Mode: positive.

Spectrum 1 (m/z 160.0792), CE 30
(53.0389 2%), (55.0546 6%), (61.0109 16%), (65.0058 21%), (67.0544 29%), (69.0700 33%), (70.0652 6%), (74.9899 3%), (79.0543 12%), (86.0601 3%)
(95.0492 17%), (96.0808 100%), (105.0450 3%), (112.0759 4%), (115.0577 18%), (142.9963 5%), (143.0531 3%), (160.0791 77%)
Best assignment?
Likely formula C7H13NOS ([M+H]+, ion C7H14NOS+). Retention 474 s.
Possible structures for C7H13NOS [M+H]+ (probability): 6-methylsulfinylhexanenitrile, C[S+]([O-])CCCCCC#N 21%; 6-(methylthio)hexanenitrile oxide, CSCCCCCC#[N+][O-] 9%; other 70%
Peaks: 55.0546 C4H7+ loss of C3H7NOS; 61.0109 C2H5S+ loss of C5H9NO; 65.0058 CH5OS+ loss of C6H9N; 67.0544 C5H7+ loss of C2H7NOS; 69.0700 C5H9+ loss of C2H5NOS; 70.0652 C4H8N+ loss of C3H6OS; 79.0543 C6H7+ loss of CH7NOS; 95.0492 C6H7O+ loss of CH7NS; 96.0808 C6H10N+ loss of CH4OS; 115.0577 C6H11S+ loss of CH3NO; 160.0791 C7H14NOS+ (precursor)

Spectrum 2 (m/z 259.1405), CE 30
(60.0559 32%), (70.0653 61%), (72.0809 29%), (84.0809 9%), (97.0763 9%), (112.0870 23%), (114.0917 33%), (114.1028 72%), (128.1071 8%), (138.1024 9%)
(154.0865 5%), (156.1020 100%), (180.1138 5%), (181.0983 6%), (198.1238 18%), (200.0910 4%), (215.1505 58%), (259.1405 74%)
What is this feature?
Likely formula C10H18N4O4 ([M+H]+, ion C10H19N4O4+). Likely class: Carboxylic acids and derivatives. Retention 475 s.
Peaks: 70.0653 C4H8N+ loss of C6H11N3O4; 72.0809 C4H10N+ loss of C6H9N3O4; 84.0809 C5H10N+ loss of C5H9N3O4; 97.0763 C5H9N2+ loss of C5H10N2O4; 112.0870 C5H10N3+ loss of C5H9NO4; 114.0917 C6H12NO+ loss of C4H7N3O3; 114.1028 C5H12N3+ loss of C5H7NO4; 128.1071 C7H14NO+ loss of C3H5N3O3; 138.1024 C7H12N3+ loss of C3H7NO4; 154.0865 C8H12NO2+ loss of C2H7N3O2; 156.1020 C8H14NO2+ loss of C2H5N3O2; 180.1138 C9H14N3O+ loss of CH5NO3; 181.0983 C9H13N2O2+ loss of CH6N2O2; 198.1238 C9H16N3O2+ loss of CH3NO2; 215.1505 C9H19N4O2+ loss of CO2; 259.1405 C10H19N4O4+ (precursor)

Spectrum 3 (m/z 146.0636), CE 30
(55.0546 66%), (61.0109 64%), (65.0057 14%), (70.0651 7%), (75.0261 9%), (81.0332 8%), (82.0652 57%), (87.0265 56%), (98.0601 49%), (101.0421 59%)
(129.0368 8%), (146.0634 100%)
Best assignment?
The ion is C6H12NOS+. Likely class: Sulfoxides. Retention 475 s.
Peaks: 55.0546 C4H7+ loss of C2H5NOS; 61.0109 C2H5S+ loss of C4H7NO; 65.0057 CH5OS+ loss of C5H7N; 70.0651 C4H8N+ loss of C2H4OS; 75.0261 C3H7S+ loss of C3H5NO; 81.0332 C5H5O+ loss of CH7NS; 82.0652 C5H8N+ loss of CH4OS; 87.0265 C4H7S+ loss of C2H5NO; 98.0601 C5H8NO+ loss of CH4S; 101.0421 C5H9S+ loss of CH3NO; 129.0368 C6H9OS+ loss of NH3; 146.0634 C6H12NOS+ (precursor)

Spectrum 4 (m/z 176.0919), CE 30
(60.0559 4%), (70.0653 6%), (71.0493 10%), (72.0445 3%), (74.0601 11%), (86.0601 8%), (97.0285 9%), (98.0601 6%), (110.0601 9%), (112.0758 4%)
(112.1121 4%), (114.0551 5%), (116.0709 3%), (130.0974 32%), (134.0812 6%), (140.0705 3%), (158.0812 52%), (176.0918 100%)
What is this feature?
The ion is C7H14NO4+. Retention 475 s.
Peaks: 70.0653 C4H8N+ loss of C3H6O4; 71.0493 C4H7O+ loss of C3H7NO3; 72.0445 C3H6NO+ loss of C4H8O3; 74.0601 C3H8NO+ loss of C4H6O3; 86.0601 C4H8NO+ loss of C3H6O3; 97.0285 C5H5O2+ loss of C2H9NO2; 98.0601 C5H8NO+ loss of C2H6O3; 110.0601 C6H8NO+ loss of CH6O3; 112.0758 C6H10NO+ loss of CH2O2 + H2O; 114.0551 C5H8NO2+ loss of C2H6O2; 116.0709 C5H10NO2+ loss of C2H4O2; 134.0812 C5H12NO3+ loss of C2H2O; 140.0705 C7H10NO2+ loss of 2 H2O; 158.0812 C7H12NO3+ loss of H2O; 176.0918 C7H14NO4+ (precursor)

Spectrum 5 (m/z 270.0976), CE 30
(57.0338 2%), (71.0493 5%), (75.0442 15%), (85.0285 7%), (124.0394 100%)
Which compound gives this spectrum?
The ion is C12H16NO6+. Retention 475 s.
Possible structures for C12H15NO6 [M+H]+ (probability): CC1OC([n+]2cccc(C(=O)[O-])c2)C(O)C(O)C1O (in silico) 14%; CC1OC(OC(=O)c2cccnc2)C(O)C(O)C1O 7%; other 79%
Peaks: 71.0493 C4H7O+ loss of C8H9NO5; 75.0442 C3H7O2+ loss of C9H9NO4; 85.0285 C4H5O2+ loss of C8H11NO4; 124.0394 C6H6NO2+ loss of C6H10O4

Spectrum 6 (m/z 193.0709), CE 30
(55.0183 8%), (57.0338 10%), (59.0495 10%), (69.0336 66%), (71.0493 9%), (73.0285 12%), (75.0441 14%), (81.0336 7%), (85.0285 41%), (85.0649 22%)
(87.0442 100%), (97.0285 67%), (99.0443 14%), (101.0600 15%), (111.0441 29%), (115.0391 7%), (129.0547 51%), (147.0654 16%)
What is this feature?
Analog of Glucono-1,5-lactone (O=C1OC(CO)C(O)C(O)C1O); mass difference +14.0157, +CH2. So [M+H]+ of C7H12O6. Treat the relationship as a lead only. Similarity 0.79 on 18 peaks. Retention 476 s.
Peaks: 55.0183 C3H3O+ loss of C4H10O5; 57.0338 C3H5O+ loss of C4H8O5; 59.0495 C3H7O+ loss of C4H6O5; 69.0336 C4H5O+ loss of C3H8O5; 71.0493 C4H7O+ loss of C3H6O5; 73.0285 C3H5O2+ loss of C4H8O4; 75.0441 C3H7O2+ loss of C4H6O4; 81.0336 C5H5O+ loss of C2H8O5; 85.0285 C4H5O2+ loss of C3H8O4; 85.0649 C5H9O+ loss of C2H4O5; 87.0442 C4H7O2+ loss of C3H6O4; 97.0285 C5H5O2+ loss of C2H8O4; 99.0443 C5H7O2+ loss of C2H6O4; 101.0600 C5H9O2+ loss of C2H4O4; 111.0441 C6H7O2+ loss of CH6O4; 115.0391 C5H7O3+ loss of C2H6O3; 129.0547 C6H9O3+ loss of CH2O2 + H2O; 147.0654 C6H11O4+ loss of CH2O2

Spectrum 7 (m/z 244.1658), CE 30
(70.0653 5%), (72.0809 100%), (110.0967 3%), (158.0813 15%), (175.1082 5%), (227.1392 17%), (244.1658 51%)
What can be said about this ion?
Tentative composition C11H22N3O3+. Retention 476 s.
Peaks: 70.0653 C4H8N+ loss of C7H14N2O3; 72.0809 C4H10N+ loss of C7H12N2O3; 158.0813 C7H12NO3+ loss of C4H10N2; 175.1082 C7H15N2O3+ loss of C4H7N; 227.1392 C11H19N2O3+ loss of NH3; 244.1658 C11H22N3O3+ (precursor)

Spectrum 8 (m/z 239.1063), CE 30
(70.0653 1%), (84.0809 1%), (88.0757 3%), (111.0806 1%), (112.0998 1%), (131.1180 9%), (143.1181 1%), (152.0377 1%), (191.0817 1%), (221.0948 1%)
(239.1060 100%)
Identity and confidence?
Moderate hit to 4-(2-Hydroxyethyl)-1-piperazineethanesulfonic acid, O=S(=O)([O-])CCN1CC[NH+](CCO)CC1; C8H18N2O4S as [M+H]+. The formula is firmer than the structure. Compound class: Organoheterocyclic compounds / Diazinanes. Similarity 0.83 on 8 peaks. Retention 476 s.
Peaks: 70.0653 C4H8N+ loss of C4H11NO4S; 84.0809 C5H10N+ loss of C3H9NO4S; 88.0757 C4H10NO+ loss of C4H9NO3S; 131.1180 C6H15N2O+ loss of C2H4O3S; 143.1181 C7H15N2O+ loss of CH4O3S; 152.0377 C4H10NO3S+ loss of C4H9NO; 221.0948 C8H17N2O3S+ loss of H2O; 239.1060 C8H19N2O4S+ (precursor)

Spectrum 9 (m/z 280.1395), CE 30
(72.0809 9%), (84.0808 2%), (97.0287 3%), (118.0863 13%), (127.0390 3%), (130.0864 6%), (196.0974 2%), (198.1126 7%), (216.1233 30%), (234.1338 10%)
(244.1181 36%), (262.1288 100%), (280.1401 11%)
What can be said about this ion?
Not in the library, but it fragments like a known compound (CC(C)CC(NC(C=O)C(O)C(O)C(O)CO)C(=O)O) offset by -14.0157 = -CH2. That gives C11H21NO7 ([M+H]+). Reads as one CH2 fewer (demethylated form or lower homolog). The scaffold is a hypothesis. Retention 476 s.
Peaks: 72.0809 C4H10N+; 97.0287 C5H5O2+ loss of C6H17NO5; 118.0863 C5H12NO2+ loss of C6H10O5; 127.0390 C6H7O3+ loss of C5H15NO4; 196.0974 C10H14NO3+ loss of CH8O4; 198.1126 C10H16NO3+ loss of CH6O4; 216.1233 C10H18NO4+ loss of CH2O2 + H2O; 234.1338 C10H20NO5+ loss of CH2O2; 244.1181 C11H18NO5+ loss of 2 H2O; 262.1288 C11H20NO6+ loss of H2O; 280.1401 C11H22NO7+ (precursor)

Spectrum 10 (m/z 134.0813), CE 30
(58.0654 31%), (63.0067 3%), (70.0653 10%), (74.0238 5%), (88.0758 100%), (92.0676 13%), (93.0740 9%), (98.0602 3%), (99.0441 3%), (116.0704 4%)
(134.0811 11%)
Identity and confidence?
Likely formula C5H11NO3 ([M+H]+, ion C5H12NO3+). Likely class: Carboxylic acids and derivatives. Retention 476 s.
Possible structures for C5H11NO3 [M+H]+ (probability): 2-Amino-4-hydroxy-3-methylbutanoic acid, CC(CO)C(N)C(=O)O 15%; other 85%
Peaks: 58.0654 C3H8N+ loss of C2H4O3; 70.0653 C4H8N+ loss of CH2O2 + H2O; 74.0238 C2H4NO2+ loss of C3H8O; 88.0758 C4H10NO+ loss of CH2O2; 116.0704 C5H10NO2+ loss of H2O; 134.0811 C5H12NO3+ (precursor)

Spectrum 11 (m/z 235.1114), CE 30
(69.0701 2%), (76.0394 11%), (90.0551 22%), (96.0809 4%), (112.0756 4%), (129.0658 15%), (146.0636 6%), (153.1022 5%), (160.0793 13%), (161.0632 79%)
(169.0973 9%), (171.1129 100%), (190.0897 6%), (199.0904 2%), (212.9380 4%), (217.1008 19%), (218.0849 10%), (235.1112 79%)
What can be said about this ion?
Likely formula C9H18N2O3S ([M+H]+, ion C9H19N2O3S+). Likely class: Carboxylic acids and derivatives. Retention 477 s.
Peaks: 76.0394 C2H6NO2+ loss of C7H13NOS; 90.0551 C3H8NO2+ loss of C6H11NOS; 112.0756 C6H10NO+ loss of C3H9NO2S; 129.0658 C5H9N2O2+ loss of C4H10OS; 146.0636 C6H12NOS+ loss of C3H7NO2; 153.1022 C8H13N2O+ loss of CH6O2S; 160.0793 C7H14NOS+ loss of C2H5NO2; 161.0632 C7H13O2S+ loss of C2H6N2O; 169.0973 C8H13N2O2+ loss of CH6OS; 171.1129 C8H15N2O2+ loss of CH4OS; 190.0897 C8H16NO2S+ loss of CH3NO; 217.1008 C9H17N2O2S+ loss of H2O; 218.0849 C9H16NO3S+ loss of NH3; 235.1112 C9H19N2O3S+ (precursor)

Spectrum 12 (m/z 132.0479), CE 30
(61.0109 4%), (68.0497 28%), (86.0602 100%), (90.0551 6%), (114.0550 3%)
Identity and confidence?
The ion is C5H10NOS+. Retention 477 s.
Possible structures for C5H11NO2S [M+H-H2O]+ (probability): Methionine, CSCCC(N)C(=O)O 17%; other 83%
Peaks: 68.0497 C4H6N+ loss of CH4OS; 86.0602 C4H8NO+ loss of CH2S

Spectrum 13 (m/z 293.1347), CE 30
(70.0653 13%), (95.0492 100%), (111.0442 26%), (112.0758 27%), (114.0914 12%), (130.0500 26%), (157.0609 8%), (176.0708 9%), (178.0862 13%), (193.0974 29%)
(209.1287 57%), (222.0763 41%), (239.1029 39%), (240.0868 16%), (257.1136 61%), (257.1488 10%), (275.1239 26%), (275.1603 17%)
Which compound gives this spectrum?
Likely formula C11H20N2O7 ([M+H]+, ion C11H21N2O7+). Retention 478 s.
Peaks: 70.0653 C4H8N+; 95.0492 C6H7O+ loss of C5H14N2O6; 111.0442 C6H7O2+ loss of C5H14N2O5; 112.0758 C6H10NO+ loss of C5H11NO6; 114.0914 C6H12NO+ loss of C5H9NO6; 130.0500 C5H8NO3+ loss of C6H13NO4; 157.0609 C6H9N2O3+ loss of C5H12O4; 176.0708 C10H10NO2+ loss of CH11NO5; 178.0862 C10H12NO2+ loss of CH9NO5; 193.0974 C10H13N2O2+ loss of CH8O5; 222.0763 C11H12NO4+ loss of H9NO3; 239.1029 C11H15N2O4+ loss of 3 H2O; 240.0868 C11H14NO5+ loss of 2 H2O + NH3; 257.1136 C11H17N2O5+ loss of 2 H2O; 275.1239 C11H19N2O6+ loss of H2O

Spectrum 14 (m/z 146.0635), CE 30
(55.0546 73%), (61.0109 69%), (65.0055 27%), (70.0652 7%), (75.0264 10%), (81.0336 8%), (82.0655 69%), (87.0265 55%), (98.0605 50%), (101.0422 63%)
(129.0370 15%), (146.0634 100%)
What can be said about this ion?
The ion is C6H12NOS+. Likely class: Sulfoxides. Retention 478 s.
Peaks: 55.0546 C4H7+ loss of C2H5NOS; 61.0109 C2H5S+ loss of C4H7NO; 65.0055 CH5OS+ loss of C5H7N; 70.0652 C4H8N+ loss of C2H4OS; 75.0264 C3H7S+ loss of C3H5NO; 81.0336 C5H5O+ loss of CH7NS; 82.0655 C5H8N+ loss of CH4OS; 87.0265 C4H7S+ loss of C2H5NO; 98.0605 C5H8NO+ loss of CH4S; 101.0422 C5H9S+ loss of CH3NO; 129.0370 C6H9OS+ loss of NH3; 146.0634 C6H12NOS+ (precursor)

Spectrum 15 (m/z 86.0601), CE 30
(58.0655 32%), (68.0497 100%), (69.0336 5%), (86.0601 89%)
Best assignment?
Likely formula C4H7NO ([M+H]+, ion C4H8NO+). Retention 479 s.
Peaks: 58.0655 C3H8N+ loss of CO; 68.0497 C4H6N+ loss of H2O; 69.0336 C4H5O+ loss of NH3; 86.0601 C4H8NO+ (precursor)

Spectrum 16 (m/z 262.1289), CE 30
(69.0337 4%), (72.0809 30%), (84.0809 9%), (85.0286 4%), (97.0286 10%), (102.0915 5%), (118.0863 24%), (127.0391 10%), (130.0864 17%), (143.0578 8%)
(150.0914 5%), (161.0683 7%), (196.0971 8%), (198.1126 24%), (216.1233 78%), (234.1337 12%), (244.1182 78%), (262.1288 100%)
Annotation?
The ion is C11H20NO6+. Retention 479 s.
Peaks: 69.0337 C4H5O+ loss of C7H15NO5; 72.0809 C4H10N+ loss of C7H10O6; 84.0809 C5H10N+ loss of C6H10O6; 85.0286 C4H5O2+ loss of C7H15NO4; 97.0286 C5H5O2+ loss of C6H15NO4; 102.0915 C5H12NO+ loss of C6H8O5; 118.0863 C5H12NO2+ loss of C6H8O4; 127.0391 C6H7O3+ loss of C5H13NO3; 130.0864 C6H12NO2+ loss of C5H8O4; 150.0914 C9H12NO+ loss of C2H8O5; 196.0971 C10H14NO3+ loss of CH6O3; 198.1126 C10H16NO3+ loss of CH2O2 + H2O; 216.1233 C10H18NO4+ loss of CH2O2; 234.1337 C10H20NO5+ loss of CO; 244.1182 C11H18NO5+ loss of H2O; 262.1288 C11H20NO6+ (precursor)

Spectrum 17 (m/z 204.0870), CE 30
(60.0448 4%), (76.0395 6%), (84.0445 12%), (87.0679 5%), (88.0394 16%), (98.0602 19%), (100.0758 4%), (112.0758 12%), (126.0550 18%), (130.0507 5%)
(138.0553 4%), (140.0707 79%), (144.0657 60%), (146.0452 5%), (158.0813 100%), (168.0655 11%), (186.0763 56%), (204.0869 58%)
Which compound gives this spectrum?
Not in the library, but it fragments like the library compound (CC(O)CNC(CC(=O)O)C(=O)O) offset by +12.0000 = +C. So [M+H]+ of C8H13NO5. The scaffold is a hypothesis. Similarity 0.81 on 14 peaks. Retention 479 s.
Peaks: 88.0394 C3H6NO2+ loss of C5H8O3; 98.0602 C5H8NO+ loss of C3H6O4; 126.0550 C6H8NO2+ loss of C2H6O3; 138.0553 C7H8NO2+ loss of CH6O3; 140.0707 C7H10NO2+ loss of CH2O2 + H2O; 144.0657 C6H10NO3+ loss of C2H4O2; 158.0813 C7H12NO3+ loss of CH2O2; 168.0655 C8H10NO3+ loss of 2 H2O; 186.0763 C8H12NO4+ loss of H2O; 204.0869 C8H14NO5+ (precursor)

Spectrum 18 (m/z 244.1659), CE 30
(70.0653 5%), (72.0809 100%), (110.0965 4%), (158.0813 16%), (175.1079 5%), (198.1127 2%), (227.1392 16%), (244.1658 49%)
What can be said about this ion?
Likely formula C11H21N3O3 ([M+H]+, ion C11H22N3O3+). Retention 479 s.
Peaks: 70.0653 C4H8N+ loss of C7H14N2O3; 72.0809 C4H10N+ loss of C7H12N2O3; 158.0813 C7H12NO3+ loss of C4H10N2; 175.1079 C7H15N2O3+ loss of C4H7N; 227.1392 C11H19N2O3+ loss of NH3; 244.1658 C11H22N3O3+ (precursor)

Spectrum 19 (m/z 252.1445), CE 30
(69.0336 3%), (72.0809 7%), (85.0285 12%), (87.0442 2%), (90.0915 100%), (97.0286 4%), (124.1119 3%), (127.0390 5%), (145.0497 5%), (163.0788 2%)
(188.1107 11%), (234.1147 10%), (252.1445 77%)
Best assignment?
The ion is C10H22NO6+. Retention 480 s.
Peaks: 72.0809 C4H10N+ loss of C6H12O6; 85.0285 C4H5O2+ loss of C6H17NO4; 90.0915 C4H12NO+ loss of C6H10O5; 127.0390 C6H7O3+ loss of C4H15NO3; 252.1445 C10H22NO6+ (precursor)

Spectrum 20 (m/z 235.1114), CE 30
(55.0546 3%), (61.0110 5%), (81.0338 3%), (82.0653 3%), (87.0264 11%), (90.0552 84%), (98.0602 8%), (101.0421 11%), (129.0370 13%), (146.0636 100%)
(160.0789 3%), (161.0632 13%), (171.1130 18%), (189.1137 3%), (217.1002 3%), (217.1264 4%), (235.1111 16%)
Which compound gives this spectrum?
Likely formula C9H18N2O3S ([M+H]+, ion C9H19N2O3S+). Likely class: Carboxylic acids and derivatives. Retention 480 s.
Peaks: 61.0110 C2H5S+ loss of C7H14N2O3; 87.0264 C4H7S+ loss of C5H12N2O3; 90.0552 C3H8NO2+ loss of C6H11NOS; 98.0602 C5H8NO+ loss of C4H11NO2S; 101.0421 C5H9S+ loss of C4H10N2O3; 129.0370 C6H9OS+ loss of C3H10N2O2; 146.0636 C6H12NOS+ loss of C3H7NO2; 161.0632 C7H13O2S+ loss of C2H6N2O; 171.1130 C8H15N2O2+ loss of CH4OS; 235.1111 C9H19N2O3S+ (precursor)

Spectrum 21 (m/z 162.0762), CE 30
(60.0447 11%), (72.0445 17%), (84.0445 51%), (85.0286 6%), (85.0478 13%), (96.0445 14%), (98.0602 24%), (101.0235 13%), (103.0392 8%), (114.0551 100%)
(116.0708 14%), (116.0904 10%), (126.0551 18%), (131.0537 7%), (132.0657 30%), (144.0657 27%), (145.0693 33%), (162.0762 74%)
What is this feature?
The ion is C6H12NO4+. Retention 481 s.
Peaks: 60.0447 C2H6NO+ loss of C4H6O3; 72.0445 C3H6NO+ loss of C3H6O3; 84.0445 C4H6NO+ loss of C2H6O3; 85.0286 C4H5O2+ loss of C2H7NO2; 96.0445 C5H6NO+ loss of CH6O3; 98.0602 C5H8NO+ loss of CH2O2 + H2O; 101.0235 C4H5O3+ loss of C2H7NO; 103.0392 C4H7O3+ loss of C2H5NO; 114.0551 C5H8NO2+ loss of CH4O2; 116.0708 C5H10NO2+ loss of CH2O2; 126.0551 C6H8NO2+ loss of 2 H2O; 132.0657 C5H10NO3+ loss of CH2O; 144.0657 C6H10NO3+ loss of H2O; 162.0762 C6H12NO4+ (precursor)

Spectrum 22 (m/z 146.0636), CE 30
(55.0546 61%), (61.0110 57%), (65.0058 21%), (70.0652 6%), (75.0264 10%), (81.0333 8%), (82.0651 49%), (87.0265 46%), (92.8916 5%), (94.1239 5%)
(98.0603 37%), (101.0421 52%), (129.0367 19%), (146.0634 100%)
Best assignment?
The ion is C6H12NOS+. Likely class: Sulfoxides. Retention 481 s.
Peaks: 55.0546 C4H7+ loss of C2H5NOS; 61.0110 C2H5S+ loss of C4H7NO; 65.0058 CH5OS+ loss of C5H7N; 70.0652 C4H8N+ loss of C2H4OS; 75.0264 C3H7S+ loss of C3H5NO; 81.0333 C5H5O+ loss of CH7NS; 82.0651 C5H8N+ loss of CH4OS; 87.0265 C4H7S+ loss of C2H5NO; 98.0603 C5H8NO+ loss of CH4S; 101.0421 C5H9S+ loss of CH3NO; 129.0367 C6H9OS+ loss of NH3; 146.0634 C6H12NOS+ (precursor)

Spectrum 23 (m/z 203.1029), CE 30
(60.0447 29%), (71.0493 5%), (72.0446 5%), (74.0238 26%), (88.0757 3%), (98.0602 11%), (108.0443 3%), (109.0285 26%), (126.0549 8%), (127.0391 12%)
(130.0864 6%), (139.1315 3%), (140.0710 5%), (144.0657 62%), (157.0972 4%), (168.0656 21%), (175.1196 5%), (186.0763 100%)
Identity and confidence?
The ion is C8H15N2O4+. Likely class: Carboxylic acids and derivatives. Retention 482 s.
Peaks: 60.0447 C2H6NO+ loss of C6H9NO3; 71.0493 C4H7O+ loss of C4H8N2O3; 72.0446 C3H6NO+ loss of C5H9NO3; 74.0238 C2H4NO2+ loss of C6H11NO2; 98.0602 C5H8NO+ loss of C3H7NO3; 109.0285 C6H5O2+ loss of C2H10N2O2; 126.0549 C6H8NO2+ loss of C2H7NO2; 127.0391 C6H7O3+ loss of C2H8N2O; 130.0864 C6H12NO2+ loss of C2H3NO2; 140.0710 C7H10NO2+ loss of CH5NO2; 144.0657 C6H10NO3+ loss of C2H5NO; 157.0972 C7H13N2O2+ loss of CH2O2; 168.0656 C8H10NO3+ loss of H2O + NH3; 186.0763 C8H12NO4+ loss of NH3

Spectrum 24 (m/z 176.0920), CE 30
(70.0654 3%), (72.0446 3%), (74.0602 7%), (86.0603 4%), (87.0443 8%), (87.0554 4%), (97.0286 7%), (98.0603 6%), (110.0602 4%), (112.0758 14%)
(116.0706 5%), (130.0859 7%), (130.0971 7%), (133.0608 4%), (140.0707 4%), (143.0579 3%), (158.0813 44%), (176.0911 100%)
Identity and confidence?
The ion is C7H14NO4+. Retention 482 s.
Peaks: 70.0654 C4H8N+ loss of C3H6O4; 72.0446 C3H6NO+ loss of C4H8O3; 74.0602 C3H8NO+ loss of C4H6O3; 86.0603 C4H8NO+ loss of C3H6O3; 87.0443 C4H7O2+ loss of C3H7NO2; 97.0286 C5H5O2+ loss of C2H9NO2; 98.0603 C5H8NO+ loss of C2H6O3; 110.0602 C6H8NO+ loss of CH6O3; 112.0758 C6H10NO+ loss of CH2O2 + H2O; 116.0706 C5H10NO2+ loss of C2H4O2; 130.0859 C6H12NO2+ loss of CH2O2; 140.0707 C7H10NO2+ loss of 2 H2O; 158.0813 C7H12NO3+ loss of H2O; 176.0911 C7H14NO4+ (precursor)

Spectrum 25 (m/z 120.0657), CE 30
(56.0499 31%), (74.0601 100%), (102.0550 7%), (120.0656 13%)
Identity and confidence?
Likely formula C4H9NO3 ([M+H]+, ion C4H10NO3+). Likely class: Carboxylic acids and derivatives. Retention 482 s.
Possible structures for C4H9NO3 [M+H]+ (probability): threonine, CC(O)C(N)C(=O)O 14%; other 86%
Peaks: 56.0499 C3H6N+ loss of CH2O2 + H2O; 74.0601 C3H8NO+ loss of CH2O2; 102.0550 C4H8NO2+ loss of H2O; 120.0656 C4H10NO3+ (precursor)

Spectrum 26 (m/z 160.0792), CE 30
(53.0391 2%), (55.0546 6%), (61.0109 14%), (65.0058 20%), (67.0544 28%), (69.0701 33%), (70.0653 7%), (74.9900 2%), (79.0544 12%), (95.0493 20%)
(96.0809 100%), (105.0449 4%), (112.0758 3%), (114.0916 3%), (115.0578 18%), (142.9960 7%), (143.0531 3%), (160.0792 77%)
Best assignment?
Likely formula C7H13NOS ([M+H]+, ion C7H14NOS+). Retention 482 s.
Possible structures for C7H13NOS [M+H]+ (probability): 6-methylsulfinylhexanenitrile, C[S+]([O-])CCCCCC#N 61%; 6-(methylthio)hexanenitrile oxide, CSCCCCCC#[N+][O-] 7%; other 32%
Peaks: 55.0546 C4H7+ loss of C3H7NOS; 61.0109 C2H5S+ loss of C5H9NO; 65.0058 CH5OS+ loss of C6H9N; 67.0544 C5H7+ loss of C2H7NOS; 69.0701 C5H9+ loss of C2H5NOS; 70.0653 C4H8N+ loss of C3H6OS; 79.0544 C6H7+ loss of CH7NOS; 95.0493 C6H7O+ loss of CH7NS; 96.0809 C6H10N+ loss of CH4OS; 115.0578 C6H11S+ loss of CH3NO; 160.0792 C7H14NOS+ (precursor)

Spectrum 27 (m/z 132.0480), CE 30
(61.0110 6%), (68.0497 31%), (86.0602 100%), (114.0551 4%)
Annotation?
The ion is C5H10NOS+. Retention 482 s.
Possible structures for C5H11NO2S [M+H-H2O]+ (probability): Methionine, CSCCC(N)C(=O)O 17%; other 83%
Peaks: 61.0110 C2H5S+ loss of C3H5NO; 68.0497 C4H6N+ loss of CH4OS; 86.0602 C4H8NO+ loss of CH2S

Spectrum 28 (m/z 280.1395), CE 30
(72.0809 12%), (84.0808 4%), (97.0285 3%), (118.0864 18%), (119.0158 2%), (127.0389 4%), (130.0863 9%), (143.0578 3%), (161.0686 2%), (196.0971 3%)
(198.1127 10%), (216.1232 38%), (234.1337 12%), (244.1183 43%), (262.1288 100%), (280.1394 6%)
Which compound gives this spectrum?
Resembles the [M+H]+ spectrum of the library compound (CC(C)CC(NC(C=O)C(O)C(O)C(O)CO)C(=O)O, m/z 294.1547); the precursor differs by -CH2. So [M+H]+ of C11H21NO7. Reads as one CH2 fewer (demethylated form or lower homolog). Treat the relationship as a lead only. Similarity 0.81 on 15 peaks. Retention 483 s.
Peaks: 72.0809 C4H10N+; 97.0285 C5H5O2+ loss of C6H17NO5; 118.0864 C5H12NO2+ loss of C6H10O5; 127.0389 C6H7O3+ loss of C5H15NO4; 196.0971 C10H14NO3+ loss of CH8O4; 198.1127 C10H16NO3+ loss of CH6O4; 216.1232 C10H18NO4+ loss of CH2O2 + H2O; 234.1337 C10H20NO5+ loss of CH2O2; 244.1183 C11H18NO5+ loss of 2 H2O; 262.1288 C11H20NO6+ loss of H2O; 280.1394 C11H22NO7+ (precursor)

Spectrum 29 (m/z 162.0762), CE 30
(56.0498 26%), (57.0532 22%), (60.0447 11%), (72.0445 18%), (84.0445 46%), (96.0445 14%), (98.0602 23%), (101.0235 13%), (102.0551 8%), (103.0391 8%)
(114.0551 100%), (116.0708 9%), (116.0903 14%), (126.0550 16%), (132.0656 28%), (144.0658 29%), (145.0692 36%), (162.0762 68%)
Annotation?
The ion is C6H12NO4+. Retention 484 s.
Peaks: 56.0498 C3H6N+ loss of C3H6O4; 60.0447 C2H6NO+ loss of C4H6O3; 72.0445 C3H6NO+ loss of C3H6O3; 84.0445 C4H6NO+ loss of C2H6O3; 96.0445 C5H6NO+ loss of CH6O3; 98.0602 C5H8NO+ loss of CH2O2 + H2O; 101.0235 C4H5O3+ loss of C2H7NO; 102.0551 C4H8NO2+ loss of C2H4O2; 103.0391 C4H7O3+ loss of C2H5NO; 114.0551 C5H8NO2+ loss of CH4O2; 116.0708 C5H10NO2+ loss of CH2O2; 126.0550 C6H8NO2+ loss of 2 H2O; 132.0656 C5H10NO3+ loss of CH2O; 144.0658 C6H10NO3+ loss of H2O; 162.0762 C6H12NO4+ (precursor)

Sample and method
Organism or sample type: Arabidopsis thaliana
MS platform: Thermo Q Exactive HF hybrid Orbitrap
Material: plant tissue
Method: HILIC amide, positive mode
Study: Arabidopsis Nit1 knockout metabolomics
